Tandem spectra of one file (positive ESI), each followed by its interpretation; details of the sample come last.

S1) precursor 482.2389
msms = [(99.0443,741,"C5H7O2+"),(309.1491,579),(327.1598,574),(355.1548,574,"C21H23O5+"),(369.1702,683,"C22H25O5+"),(387.1834,741),(415.1754,999,"C23H27O7+ loss of CH9NO2"),(433.1931,821),(447.1984,904),(465.2164,574)]
Result: Ion C24H36NO9+, likely [M+NH4]+ of C24H32O9; structure open. Estimated probability 0.98. tR 8.0 min.

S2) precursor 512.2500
msms = [(107.0857,557,"C8H11+"),(109.0650,581,"C7H9O+"),(111.0806,786,"C7H11O+"),(385.1655,586,"C22H25O6+"),(399.1820,627,"C23H27O6+"),(417.1935,805),(445.1873,999,"C24H29O8+ loss of CH9NO2"),(459.1942,565),(463.2043,702),(477.2117,796,"C25H33O9+ loss of H2O + NH3")]
Result: Composition C25H38NO10+; not identified further. Estimated probability 0.99. tR 8.0 min.

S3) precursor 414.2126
msms = [(241.1229,438),(259.1334,506),(287.1282,667,"C17H19O4+"),(301.1437,512,"C18H21O4+"),(305.1388,508,"C17H21O5+"),(319.1545,799,"C18H23O5+ loss of C2H9NO3"),(337.1648,432,"C18H25O6+ loss of C2H7NO2"),(347.1493,836,"C19H23O6+ loss of CH9NO2"),(365.1600,999,"C19H25O7+ loss of CH7NO"),(379.1753,843,"C20H27O7+ loss of H2O + NH3")]
Result: Composition C20H32NO8+; not identified further. Estimated probability 1.00. tR 8.0 min.

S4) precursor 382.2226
msms = [(301.1802,476,"C19H25O3+ loss of CH7NO3"),(305.1387,357,"C17H21O5+ loss of C3H11NO"),(315.1595,360,"C19H23O4+ loss of CH9NO2"),(319.1542,396,"C18H23O5+ loss of C2H9NO"),(319.1912,426,"C19H27O4+ loss of CH5NO2"),(329.1750,453,"C20H25O4+ loss of 2 H2O + NH3"),(333.1336,360),(347.1861,999,"C20H27O5+ loss of H2O + NH3"),(365.1588,514),(365.1968,668,"C20H29O6+ loss of NH3")]
Result: Ion C20H32NO6+, likely [M+NH4]+ of C20H28O6; structure open. Estimated probability 0.98. tR 8.1 min.

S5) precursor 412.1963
msms = [(299.1648,719,"C19H23O3+"),(317.1387,767,"C18H21O5+ loss of C2H9NO3"),(335.1494,761,"C18H23O6+ loss of C2H7NO2"),(345.1335,727,"C19H21O6+ loss of CH9NO2"),(345.1707,701),(363.1441,979,"C19H23O7+ loss of CH7NO"),(363.1816,655),(377.1590,792,"C20H25O7+ loss of H2O + NH3"),(377.1972,935),(395.1702,999,"C20H27O8+ loss of NH3")]
Result: Ion C20H30NO8+, likely [M+NH4]+ of C20H26O8; structure open. Estimated probability 0.96. tR 8.1 min.

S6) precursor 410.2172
msms = [(297.1490,437,"C19H21O3+"),(315.1598,699,"C19H23O4+ loss of C2H9NO3"),(329.1751,447,"C20H25O4+ loss of CH7NO3"),(343.1546,589,"C20H23O5+ loss of CH9NO2"),(347.1861,511,"C20H27O5+ loss of CH5NO2"),(357.1699,422,"C21H25O5+ loss of 2 H2O + NH3"),(359.0292,970),(361.1656,728,"C20H25O6+ loss of CH7NO"),(375.1811,999,"C21H27O6+ loss of H2O + NH3"),(393.1918,932,"C21H29O7+ loss of NH3")]
Result: Ion C21H32NO7+, likely [M+NH4]+ of C21H28O7; structure open. Estimated probability 0.95. tR 8.1 min.

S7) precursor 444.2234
msms = [(271.1331,531),(299.1281,565,"C18H19O4+"),(317.1388,821,"C18H21O5+"),(331.1546,503,"C19H23O5+"),(335.1494,651,"C18H23O6+"),(345.1336,500,"C19H21O6+ loss of C2H13NO3"),(349.1651,732,"C19H25O6+ loss of C2H9NO3"),(377.1599,999,"C20H25O7+ loss of CH9NO2"),(395.1708,920,"C20H27O8+ loss of CH7NO"),(409.1848,742)]
Result: Ion C21H34NO9+, likely [M+NH4]+ of C21H30O9; structure open. Estimated probability 0.95. tR 8.1 min.

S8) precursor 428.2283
msms = [(273.1490,506),(283.1331,469,"C18H19O3+"),(301.1441,674,"C18H21O4+"),(315.1597,743,"C19H23O4+"),(333.1703,724,"C19H25O5+ loss of C2H9NO3"),(343.1544,477,"C20H23O5+ loss of CH11NO3"),(361.1653,999,"C20H25O6+ loss of CH9NO2"),(379.1377,488),(379.1764,776,"C20H27O7+ loss of CH7NO"),(393.1916,842,"C21H29O7+ loss of H2O + NH3")]
Result: Ion C21H34NO8+, likely [M+NH4]+ of C21H30O8; structure open. Estimated probability 0.95. tR 8.1 min.

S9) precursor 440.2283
msms = [(101.0599,502,"C5H9O2+"),(285.1490,498),(313.1437,503,"C19H21O4+"),(327.1596,547,"C20H23O4+"),(345.1706,805,"C20H25O5+ loss of C2H9NO3"),(359.1864,459,"C21H27O5+ loss of CH7NO3"),(373.1651,827,"C21H25O6+ loss of CH9NO2"),(391.1760,801,"C21H27O7+ loss of CH7NO"),(405.1918,999,"C22H29O7+ loss of H2O + NH3"),(423.2085,585)]
Result: Ion C22H34NO8+, likely [M+NH4]+ of C22H30O8; structure open. Estimated probability 0.97. tR 8.1 min.

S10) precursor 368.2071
msms = [(255.1385,357,"C17H19O2+"),(259.1334,370,"C16H19O3+"),(273.1490,539,"C17H21O3+ loss of C2H9NO3"),(287.1647,443,"C18H23O3+ loss of CH7NO3"),(301.1441,449,"C18H21O4+ loss of CH9NO2"),(305.1751,514,"C18H25O4+ loss of CH5NO2"),(315.1593,357,"C19H23O4+ loss of 2 H2O + NH3"),(319.1546,571,"C18H23O5+ loss of CH7NO"),(333.1700,999,"C19H25O5+ loss of H2O + NH3"),(351.1809,870,"C19H27O6+ loss of NH3")]
Result: Ion C19H30NO6+, likely [M+NH4]+ of C19H26O6; structure open. Estimated probability 0.99. tR 8.1 min.

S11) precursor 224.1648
msms = [(136.0756,21),(150.0914,28,"C9H12NO+ loss of C4H10O"),(152.1072,35,"C9H14NO+ loss of C4H8O"),(163.0994,32),(164.1071,212,"C10H14NO+ loss of C3H8O"),(178.1226,42,"C11H16NO+ loss of C2H6O"),(206.1541,651,"C13H20NO+ loss of H2O"),(224.1647,999,"precursor")]
Result: Composition C13H22NO2+; not identified further. Estimated probability 1.00. tR 8.1 min.

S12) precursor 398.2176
msms = [(243.1384,482),(285.1491,500,"C18H21O3+"),(303.1596,943,"C18H23O4+ loss of C2H9NO3"),(317.1754,443,"C19H25O4+ loss of CH7NO3"),(321.1704,464,"C18H25O5+ loss of C2H7NO2"),(331.1546,904,"C19H23O5+ loss of CH9NO2"),(335.1860,999,"C19H27O5+ loss of CH5NO2"),(349.1653,642,"C19H25O6+ loss of CH7NO"),(363.1808,826,"C20H27O6+ loss of H2O + NH3"),(381.1917,625,"C20H29O7+ loss of NH3")]
Result: Ion C20H32NO7+, likely [M+NH4]+ of C20H28O7; structure open. Estimated probability 0.97. tR 8.1 min.

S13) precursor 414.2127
msms = [(259.1334,565),(287.1282,684,"C17H19O4+"),(301.1439,453,"C18H21O4+"),(305.1390,574,"C17H21O5+"),(319.1546,902,"C18H23O5+ loss of C2H9NO3"),(337.1653,560,"C18H25O6+ loss of C2H7NO2"),(347.1494,781,"C19H23O6+ loss of CH9NO2"),(365.1600,999,"C19H25O7+ loss of CH7NO"),(379.1756,801,"C20H27O7+ loss of H2O + NH3"),(397.1889,445)]
Result: Ion C20H32NO8+, likely [M+NH4]+ of C20H28O8; structure open. Estimated probability 0.99. tR 8.2 min.

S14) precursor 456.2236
msms = [(287.1285,549),(301.1442,577),(329.1387,753,"C19H21O5+"),(343.1542,595,"C20H23O5+"),(347.1500,613,"C19H23O6+"),(361.1651,924,"C20H25O6+ loss of C2H9NO3"),(389.1597,857,"C21H25O7+ loss of CH9NO2"),(407.1693,999,"C21H27O8+ loss of CH7NO"),(421.1800,896),(439.1969,582,"C22H31O9+ loss of NH3")]
Result: Ion C22H34NO9+, likely [M+NH4]+ of C22H30O9; structure open. Estimated probability 0.95. tR 8.2 min.

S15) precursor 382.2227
msms = [(147.1169,96,"C11H15+"),(273.1852,176,"C18H25O2+"),(283.1692,96,"C19H23O2+ loss of CH9NO4"),(291.1953,169,"C18H27O3+ loss of C2H5NO3"),(301.1797,260,"C19H25O3+ loss of CH7NO3"),(305.1385,94,"C17H21O5+ loss of C3H11NO"),(319.1909,187,"C19H27O4+ loss of CH5NO2"),(329.1751,112,"C20H25O4+ loss of 2 H2O + NH3"),(347.1858,999,"C20H27O5+ loss of H2O + NH3"),(365.1971,574,"C20H29O6+ loss of NH3")]
Result: Ion C20H32NO6+, likely [M+NH4]+ of C20H28O6; structure open. Estimated probability 0.99. tR 8.2 min.

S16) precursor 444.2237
msms = [(234.1129,740,"C13H16NO3+"),(289.1440,582),(317.1390,935,"C18H21O5+"),(331.1545,583,"C19H23O5+"),(335.1496,612,"C18H23O6+"),(345.1337,571,"C19H21O6+ loss of C2H13NO3"),(349.1654,852,"C19H25O6+ loss of C2H9NO3"),(377.1599,999,"C20H25O7+ loss of CH9NO2"),(395.1725,954),(409.1853,696,"C21H29O8+ loss of H2O + NH3")]
Result: Composition C21H34NO9+; not identified further. Estimated probability 0.99. tR 8.2 min.

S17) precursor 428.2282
msms = [(255.1387,557),(283.1332,483,"C18H19O3+"),(301.1442,708,"C18H21O4+"),(315.1596,677,"C19H23O4+"),(319.1546,550,"C18H23O5+"),(333.1704,874,"C19H25O5+ loss of C2H9NO3"),(347.1866,457,"C20H27O5+ loss of CH7NO3"),(361.1653,999,"C20H25O6+ loss of CH9NO2"),(379.1762,970,"C20H27O7+ loss of CH7NO"),(393.1914,860,"C21H29O7+ loss of H2O + NH3")]
Result: Ion C21H34NO8+, likely [M+NH4]+ of C21H30O8; structure open. Estimated probability 0.96. tR 8.2 min.

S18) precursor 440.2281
msms = [(285.1492,466),(313.1441,515,"C19H21O4+"),(327.1596,547,"C20H23O4+"),(345.1706,770,"C20H25O5+ loss of C2H9NO3"),(363.1813,433,"C20H27O6+ loss of C2H7NO2"),(373.1652,884,"C21H25O6+ loss of CH9NO2"),(377.1982,445),(391.1761,963,"C21H27O7+ loss of CH7NO"),(405.1916,999,"C22H29O7+ loss of H2O + NH3"),(423.2059,561)]
Result: Ion C22H34NO8+, likely [M+NH4]+ of C22H30O8; structure open. Estimated probability 0.97. tR 8.2 min.

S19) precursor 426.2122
msms = [(101.0599,999,"C5H9O2+"),(271.1334,105),(285.1492,101,"C18H21O3+"),(299.1285,124,"C18H19O4+"),(317.1390,98,"C18H21O5+"),(331.1548,185,"C19H23O5+ loss of C2H9NO3"),(359.1493,135,"C20H23O6+ loss of CH9NO2"),(377.1604,200,"C20H25O7+ loss of CH7NO"),(391.1754,179,"C21H27O7+ loss of H2O + NH3"),(409.1848,142)]
Result: Ion C21H32NO8+, likely [M+NH4]+ of C21H28O8; structure open. Estimated probability 0.95. tR 8.2 min.

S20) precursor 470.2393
msms = [(101.0599,782,"C5H9O2+"),(297.1492,540),(301.1437,530),(343.1543,718,"C20H23O5+"),(357.1704,679,"C21H25O5+"),(361.1657,525,"C20H25O6+"),(375.1813,703,"C21H27O6+ loss of C2H9NO3"),(403.1763,999,"C22H27O7+ loss of CH9NO2"),(421.1944,735),(435.2017,730,"C23H31O8+ loss of H2O + NH3")]
Result: Ion C23H36NO9+, likely [M+NH4]+ of C23H32O9; structure open. Estimated probability 0.95. tR 8.2 min.

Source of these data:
Source given for the study: environmental samples
Instrument: Q Exactive
Study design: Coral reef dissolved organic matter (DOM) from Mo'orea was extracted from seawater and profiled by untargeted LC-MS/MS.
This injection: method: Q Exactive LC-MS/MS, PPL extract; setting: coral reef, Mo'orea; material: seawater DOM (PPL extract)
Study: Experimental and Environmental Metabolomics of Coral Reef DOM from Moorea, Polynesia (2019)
